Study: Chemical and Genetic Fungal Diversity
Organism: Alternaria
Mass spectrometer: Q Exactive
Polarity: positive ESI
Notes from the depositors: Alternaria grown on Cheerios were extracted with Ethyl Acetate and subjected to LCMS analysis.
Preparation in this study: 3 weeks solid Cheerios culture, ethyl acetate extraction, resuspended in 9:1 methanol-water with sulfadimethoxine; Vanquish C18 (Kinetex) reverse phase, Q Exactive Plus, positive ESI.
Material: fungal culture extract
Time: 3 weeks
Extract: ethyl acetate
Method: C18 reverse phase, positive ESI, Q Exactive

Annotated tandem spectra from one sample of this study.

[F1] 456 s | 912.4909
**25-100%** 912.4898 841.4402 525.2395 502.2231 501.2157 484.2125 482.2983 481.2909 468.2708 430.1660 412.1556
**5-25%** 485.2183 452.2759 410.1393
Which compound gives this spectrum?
No annotation.

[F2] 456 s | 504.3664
**25-100%** 315.2308 [C21H31O2+ (loss of C9H19NO3)] 133.1008 [C10H13+] 125.1322 [C9H17+] 69.0698 [C5H9+]
**5-25%** 333.2414 [C21H33O3+ (loss of C9H17NO2)] 316.2343 245.1529 [C16H21O2+] 149.0957 [C10H13O+] 134.1042 127.0750 [C7H11O2+] 83.0853 [C6H11+] 74.0963 59.0492 [C3H7O+] 57.0700 [C4H9+]
Which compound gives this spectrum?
Composition C30H50NO5+; not identified further.

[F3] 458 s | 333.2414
**25-100%** 315.2308 [C21H31O2+ (loss of H2O)] 293.0576 288.0519 270.0417 191.1061 [C12H15O2+ (loss of C9H18O)] 149.1321 [C11H17+ (loss of C10H16O3)] 149.0957 [C10H13O+ (loss of C11H20O2)] 125.1321 [C9H17+] 107.0852 [C8H11+] 89.0594 83.0853 [C6H11+] 69.0698 [C5H9+] 57.0700 [C4H9+]
**5-25%** 93.0697 [C7H9+]
What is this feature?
Composition C21H33O3+; not identified further. Likely class: Prenol lipids.

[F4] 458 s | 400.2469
**25-100%** 400.2466 [precursor] 201.1632 [C15H21+ (loss of C9H13NO4)] 200.0912 [C9H14NO4+] 196.0964 [C10H14NO3+] 145.1008 [C11H13+]
**5-25%** 382.2740 382.2356 [C24H32NO3+ (loss of H2O)] 201.0947 178.0858 [C10H12NO2+] 168.1014 [C9H14NO2+] 159.1165 [C12H15+] 156.1015 [C8H14NO2+] 107.0853 [C8H11+] 105.0696 [C8H9+]
Best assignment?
C24H34NO4+; most likely C24H33NO4 as [M+H]+. No structure assigned.
Chance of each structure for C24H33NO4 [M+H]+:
CC=CC=CC1C=CC2CC(C)CCC2C1(C)C(=O)C1C(=O)NC(C(C)O)C1=O, p=0.17
CC=CC=CC1C=CC2CC(C)CCC2C1(C)C(=O)C1=C(O)C(CO)N(C)C1=O (in silico), p=0.07
none of these, p=0.76

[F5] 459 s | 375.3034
**25-100%** 375.3039 [precursor] 249.1630 [C19H21+ (loss of C9H18)] 69.0698 [C5H9+]
**5-25%** 251.1784 [C19H23+ (loss of C9H16)] 250.1701 [C19H22+•] 235.1473 [C18H19+ (loss of C10H20)] 223.1475 [C17H19+ (loss of C11H20)] 209.1318 [C16H17+ (loss of C12H22)] 200.0912 157.1007 [C12H13+] 95.0853 [C7H11+] 83.0852 [C6H11+] 57.0700 [C4H9+]
**0-5%** 195.1164 [C15H15+ (loss of C13H24)]
Identity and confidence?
Composition C28H39+; not identified further.
